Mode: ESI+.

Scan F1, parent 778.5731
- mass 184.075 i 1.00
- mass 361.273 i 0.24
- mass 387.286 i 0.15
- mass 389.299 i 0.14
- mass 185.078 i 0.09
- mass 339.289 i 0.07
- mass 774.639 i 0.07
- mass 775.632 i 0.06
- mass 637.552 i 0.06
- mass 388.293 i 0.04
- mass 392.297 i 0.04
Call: Ion formula C45H81NO7P+; adduct and structure open. Class: Glycerophospholipids. Observed at 7.6 min.
Annotated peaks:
  m/z 361.273 C23H37O3+
  m/z 339.289 C21H39O3+

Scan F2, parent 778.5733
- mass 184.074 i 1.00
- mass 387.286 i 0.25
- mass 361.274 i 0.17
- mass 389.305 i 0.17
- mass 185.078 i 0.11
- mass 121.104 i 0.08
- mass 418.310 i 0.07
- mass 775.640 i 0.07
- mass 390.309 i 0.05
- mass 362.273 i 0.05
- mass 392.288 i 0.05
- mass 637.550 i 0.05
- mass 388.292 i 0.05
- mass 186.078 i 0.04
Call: Likely formula C45H80NO7P ([M+H]+, ion C45H81NO7P+). Class: Glycerophospholipids. Observed at 7.6 min.
Annotated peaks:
  m/z 389.305 C25H41O3+
  m/z 362.273 C22H36NO3+
  m/z 361.274 C23H37O3+
  m/z 184.074 C5H15NO4P+

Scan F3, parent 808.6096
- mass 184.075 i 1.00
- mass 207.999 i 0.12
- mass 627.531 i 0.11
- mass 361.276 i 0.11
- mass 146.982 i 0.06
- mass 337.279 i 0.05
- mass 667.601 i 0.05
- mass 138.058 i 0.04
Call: Unassigned. Observed at 7.7 min.

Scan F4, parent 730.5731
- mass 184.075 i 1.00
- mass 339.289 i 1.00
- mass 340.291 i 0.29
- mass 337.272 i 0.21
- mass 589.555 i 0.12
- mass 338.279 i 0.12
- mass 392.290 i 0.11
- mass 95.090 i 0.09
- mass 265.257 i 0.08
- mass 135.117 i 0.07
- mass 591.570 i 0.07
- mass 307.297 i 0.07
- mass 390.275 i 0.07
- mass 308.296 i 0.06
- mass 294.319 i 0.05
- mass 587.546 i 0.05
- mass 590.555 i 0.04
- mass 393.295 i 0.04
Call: Ion formula C41H81NO7P+; adduct and structure open. Class: Glycerophospholipids. Observed at 7.9 min.
Annotated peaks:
  m/z 590.555 C38H72NO3+
  m/z 589.555 C39H73O3+
  m/z 587.546 C39H71O3+
  m/z 392.290 C20H43NO4P+
  m/z 390.275 C20H41NO4P+
  m/z 339.289 C21H39O3+
  m/z 337.272 C21H37O3+
  m/z 308.296 C20H38NO+
  m/z 294.319 C20H40N+
  m/z 184.075 C5H15NO4P+
  m/z 135.117 C10H15+

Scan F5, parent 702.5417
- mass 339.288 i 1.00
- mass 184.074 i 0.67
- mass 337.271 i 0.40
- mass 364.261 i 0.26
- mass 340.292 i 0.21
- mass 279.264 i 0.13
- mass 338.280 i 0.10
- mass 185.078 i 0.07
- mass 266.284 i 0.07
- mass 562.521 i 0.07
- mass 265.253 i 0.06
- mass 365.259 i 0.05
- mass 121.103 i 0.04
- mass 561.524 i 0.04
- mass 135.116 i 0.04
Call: Ion formula C39H77NO7P+; adduct and structure open. Class: Glycerophospholipids. Observed at 7.9 min.
Annotated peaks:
  m/z 562.521 C36H68NO3+
  m/z 561.524 C37H69O3+
  m/z 364.261 C18H39NO4P+
  m/z 339.288 C21H39O3+
  m/z 266.284 C18H36N+
  m/z 265.253 C18H33O+
  m/z 184.074 C5H15NO4P+
  m/z 135.116 C10H15+
  m/z 121.103 C9H13+

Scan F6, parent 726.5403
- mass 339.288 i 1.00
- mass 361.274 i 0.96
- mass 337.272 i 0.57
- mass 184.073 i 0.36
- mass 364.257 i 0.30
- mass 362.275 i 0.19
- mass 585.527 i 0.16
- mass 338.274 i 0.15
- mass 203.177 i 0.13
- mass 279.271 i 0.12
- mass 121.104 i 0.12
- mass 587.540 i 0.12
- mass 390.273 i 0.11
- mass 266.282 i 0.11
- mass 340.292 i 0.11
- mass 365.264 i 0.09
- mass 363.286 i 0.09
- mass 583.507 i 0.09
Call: Ion formula C41H77NO7P+; adduct and structure open. Class: Glycerophospholipids. Observed at 7.9 min.
Annotated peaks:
  m/z 585.527 C39H69O3+
  m/z 361.274 C23H37O3+
  m/z 339.288 C21H39O3+
  m/z 337.272 C21H37O3+
  m/z 279.271 C19H35O+
  m/z 184.073 C5H15NO4P+

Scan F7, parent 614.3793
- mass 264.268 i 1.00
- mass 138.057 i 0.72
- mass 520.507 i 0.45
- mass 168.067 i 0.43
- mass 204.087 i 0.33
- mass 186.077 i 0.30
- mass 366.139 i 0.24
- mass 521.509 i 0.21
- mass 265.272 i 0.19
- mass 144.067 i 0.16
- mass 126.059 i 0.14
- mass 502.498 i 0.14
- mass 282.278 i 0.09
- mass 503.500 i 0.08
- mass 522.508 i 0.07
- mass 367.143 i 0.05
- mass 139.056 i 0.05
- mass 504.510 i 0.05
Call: Not annotated. Observed at 7.9 min.

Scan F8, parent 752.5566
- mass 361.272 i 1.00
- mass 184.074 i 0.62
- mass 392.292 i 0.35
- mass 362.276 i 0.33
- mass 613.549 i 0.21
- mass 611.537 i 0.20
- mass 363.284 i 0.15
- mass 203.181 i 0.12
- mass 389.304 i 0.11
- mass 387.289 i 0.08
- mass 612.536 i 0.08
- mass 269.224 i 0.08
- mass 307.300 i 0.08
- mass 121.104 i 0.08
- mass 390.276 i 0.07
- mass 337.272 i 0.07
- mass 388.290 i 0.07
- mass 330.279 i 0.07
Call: Ion formula C43H79NO7P+; adduct and structure open. Class: Glycerophospholipids. Observed at 7.9 min.
Annotated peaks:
  m/z 612.536 C40H70NO3+
  m/z 392.292 C20H43NO4P+
  m/z 390.276 C20H41NO4P+
  m/z 389.304 C25H41O3+
  m/z 387.289 C25H39O3+
  m/z 361.272 C23H37O3+
  m/z 337.272 C21H37O3+
  m/z 330.279 C22H36NO+
  m/z 307.300 C21H39O+
  m/z 203.181 C15H23+
  m/z 184.074 C5H15NO4P+

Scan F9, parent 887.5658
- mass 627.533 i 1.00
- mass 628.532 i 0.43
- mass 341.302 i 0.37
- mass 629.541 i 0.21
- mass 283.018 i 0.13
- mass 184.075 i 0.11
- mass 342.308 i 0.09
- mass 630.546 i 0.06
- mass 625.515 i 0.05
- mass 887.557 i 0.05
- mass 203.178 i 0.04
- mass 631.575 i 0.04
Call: Likely formula C47H83O13P ([M+H]+, ion C47H84O13P+). Class: Glycerophospholipids. Observed at 8.0 min.
Annotated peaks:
  m/z 283.018 C15H8O4P+

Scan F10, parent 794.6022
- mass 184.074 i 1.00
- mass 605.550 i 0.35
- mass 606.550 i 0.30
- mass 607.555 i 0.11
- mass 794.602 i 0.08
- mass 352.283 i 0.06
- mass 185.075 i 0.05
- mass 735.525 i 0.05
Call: ether phosphatidylcholine; PC O-38:5; C46H84NO7P; [M+H]+. Only the total of carbons and double bonds is known. Observed at 8.2 min.
Annotated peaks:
  m/z 794.602 C46H85NO7P+ precursor
  m/z 606.550 C38H72NO4+
  m/z 352.283 C21H38NO3+
  m/z 184.074 C5H15NO4P+

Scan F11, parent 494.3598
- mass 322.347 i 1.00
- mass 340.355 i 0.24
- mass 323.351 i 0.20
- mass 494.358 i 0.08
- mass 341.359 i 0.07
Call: LPE O-20:1, C25H52NO6P, [M+H]+ (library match). (ether lysophosphatidylethanolamine). Observed at 8.4 min.
Annotated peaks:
  m/z 494.358 C25H53NO6P+ precursor
  m/z 340.355 C22H46NO+
  m/z 322.347 C22H44N+

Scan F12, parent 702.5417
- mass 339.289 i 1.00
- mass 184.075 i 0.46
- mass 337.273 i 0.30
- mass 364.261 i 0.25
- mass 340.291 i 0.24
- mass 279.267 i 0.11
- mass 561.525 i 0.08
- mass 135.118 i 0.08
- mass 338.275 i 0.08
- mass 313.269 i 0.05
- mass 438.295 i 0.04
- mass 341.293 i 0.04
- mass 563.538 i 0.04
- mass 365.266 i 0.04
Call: Ion formula C39H77NO7P+; adduct and structure open. Class: Glycerophospholipids. Observed at 8.4 min.
Annotated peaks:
  m/z 561.525 C37H69O3+
  m/z 438.295 C21H45NO6P+
  m/z 364.261 C18H39NO4P+
  m/z 339.289 C21H39O3+
  m/z 337.273 C21H37O3+
  m/z 279.267 C19H35O+
  m/z 135.118 C10H15+

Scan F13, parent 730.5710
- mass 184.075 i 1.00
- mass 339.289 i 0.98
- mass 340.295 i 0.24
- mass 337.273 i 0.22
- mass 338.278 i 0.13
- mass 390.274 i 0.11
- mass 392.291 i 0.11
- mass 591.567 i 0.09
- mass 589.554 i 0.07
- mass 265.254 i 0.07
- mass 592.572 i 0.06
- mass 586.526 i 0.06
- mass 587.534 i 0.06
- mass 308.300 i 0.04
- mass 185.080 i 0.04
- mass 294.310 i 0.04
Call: Ion formula C41H81NO7P+; adduct and structure open. Class: Glycerophospholipids. Observed at 8.4 min.
Annotated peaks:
  m/z 592.572 C38H74NO3+
  m/z 392.291 C20H43NO4P+
  m/z 339.289 C21H39O3+
  m/z 337.273 C21H37O3+
  m/z 265.254 C18H33O+
  m/z 184.075 C5H15NO4P+

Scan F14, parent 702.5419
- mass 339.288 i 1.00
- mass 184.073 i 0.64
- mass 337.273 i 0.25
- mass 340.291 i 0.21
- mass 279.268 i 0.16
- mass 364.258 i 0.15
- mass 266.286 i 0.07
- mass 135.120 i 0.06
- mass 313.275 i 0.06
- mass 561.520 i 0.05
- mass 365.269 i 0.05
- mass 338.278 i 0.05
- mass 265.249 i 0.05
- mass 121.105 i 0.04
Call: Ion formula C39H77NO7P+; adduct and structure open. Class: Glycerophospholipids. Observed at 8.4 min.
Annotated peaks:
  m/z 365.269 C22H37O4+
  m/z 339.288 C21H39O3+
  m/z 337.273 C21H37O3+
  m/z 313.275 C19H37O3+
  m/z 279.268 C19H35O+
  m/z 266.286 C18H36N+
  m/z 184.073 C5H15NO4P+

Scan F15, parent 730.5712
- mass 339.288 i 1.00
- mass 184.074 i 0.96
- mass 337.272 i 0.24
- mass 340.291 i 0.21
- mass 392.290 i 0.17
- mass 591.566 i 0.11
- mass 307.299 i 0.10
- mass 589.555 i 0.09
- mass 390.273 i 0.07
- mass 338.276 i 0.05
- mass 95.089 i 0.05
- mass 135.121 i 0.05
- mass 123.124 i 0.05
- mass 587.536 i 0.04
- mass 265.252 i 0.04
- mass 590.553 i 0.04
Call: Ion formula C41H81NO7P+; adduct and structure open. Class: Glycerophospholipids. Observed at 8.4 min.
Annotated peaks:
  m/z 590.553 C38H72NO3+
  m/z 589.555 C39H73O3+
  m/z 339.288 C21H39O3+
  m/z 337.272 C21H37O3+
  m/z 307.299 C21H39O+
  m/z 265.252 C18H33O+
  m/z 184.074 C5H15NO4P+

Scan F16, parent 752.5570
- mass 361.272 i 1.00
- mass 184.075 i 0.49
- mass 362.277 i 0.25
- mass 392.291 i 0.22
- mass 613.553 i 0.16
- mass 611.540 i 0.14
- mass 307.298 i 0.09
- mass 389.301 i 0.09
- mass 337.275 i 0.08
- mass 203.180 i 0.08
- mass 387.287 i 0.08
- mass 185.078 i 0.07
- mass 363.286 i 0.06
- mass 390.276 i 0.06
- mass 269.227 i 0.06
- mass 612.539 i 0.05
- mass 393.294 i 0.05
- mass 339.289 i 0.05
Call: Ion formula C41H80NNaO7P+; adduct and structure open. Class: Glycerophospholipids. This ion alone may not settle the call. Observed at 8.5 min.
Annotated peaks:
  m/z 611.540 C39H72NaO3+
  m/z 203.180 C15H23+

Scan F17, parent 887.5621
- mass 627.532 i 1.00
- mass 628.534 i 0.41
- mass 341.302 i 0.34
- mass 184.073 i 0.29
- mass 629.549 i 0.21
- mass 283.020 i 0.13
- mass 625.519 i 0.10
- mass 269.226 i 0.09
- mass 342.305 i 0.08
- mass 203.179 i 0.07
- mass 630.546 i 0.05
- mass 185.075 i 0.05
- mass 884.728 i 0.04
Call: Likely formula C47H83O13P ([M+H]+, ion C47H84O13P+). Class: Glycerophospholipids. Observed at 8.6 min.
Annotated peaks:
  m/z 283.020 C15H8O4P+
  m/z 269.226 C20H29+
  m/z 203.179 C15H23+

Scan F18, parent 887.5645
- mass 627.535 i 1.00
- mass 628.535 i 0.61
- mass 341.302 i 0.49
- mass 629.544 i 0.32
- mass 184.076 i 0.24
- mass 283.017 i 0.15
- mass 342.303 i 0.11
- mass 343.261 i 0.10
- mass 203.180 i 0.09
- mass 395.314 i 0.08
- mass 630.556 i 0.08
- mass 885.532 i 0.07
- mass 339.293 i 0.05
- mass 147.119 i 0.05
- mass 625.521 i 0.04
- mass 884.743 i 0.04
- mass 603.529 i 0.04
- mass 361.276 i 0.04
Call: Likely formula C47H83O13P ([M+H]+, ion C47H84O13P+). Class: Glycerophospholipids. Observed at 8.6 min.
Annotated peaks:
  m/z 395.314 C24H43O4+
  m/z 361.276 C23H37O3+
  m/z 343.261 C23H35O2+
  m/z 339.293 C21H39O3+
  m/z 283.017 C15H8O4P+
  m/z 203.180 C15H23+
  m/z 147.119 C11H15+

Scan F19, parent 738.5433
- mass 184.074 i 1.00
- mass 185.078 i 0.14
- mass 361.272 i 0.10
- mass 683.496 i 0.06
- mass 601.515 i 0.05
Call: [M+H]+ of PC O-34:5, C42H76NO7P (rule-based lipid annotation). Observed at 8.7 min.
Annotated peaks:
  m/z 361.272 C23H37O3+
  m/z 184.074 C5H15NO4P+

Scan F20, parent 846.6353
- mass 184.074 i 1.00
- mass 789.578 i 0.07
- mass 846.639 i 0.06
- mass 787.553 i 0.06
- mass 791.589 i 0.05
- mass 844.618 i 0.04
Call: [M+H]+ of PC O-42:7, C50H88NO7P (rule-based lipid annotation). Observed at 8.8 min.
Annotated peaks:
  m/z 846.639 C50H89NO7P+ precursor
  m/z 789.578 C47H82O7P+ (loss of C3H7N)
  m/z 184.074 C5H15NO4P+

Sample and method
Organism: Homo sapiens
Instrument: maXis
Preparation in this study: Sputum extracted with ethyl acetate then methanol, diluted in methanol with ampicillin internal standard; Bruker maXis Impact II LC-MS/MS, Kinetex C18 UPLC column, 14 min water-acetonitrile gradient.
Clinical group: cystic fibrosis
Extract: ethyl acetate and methanol
Method: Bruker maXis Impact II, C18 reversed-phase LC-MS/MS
Material: sputum
Data set: Longitudinal CF Sputum Samples
MassIVE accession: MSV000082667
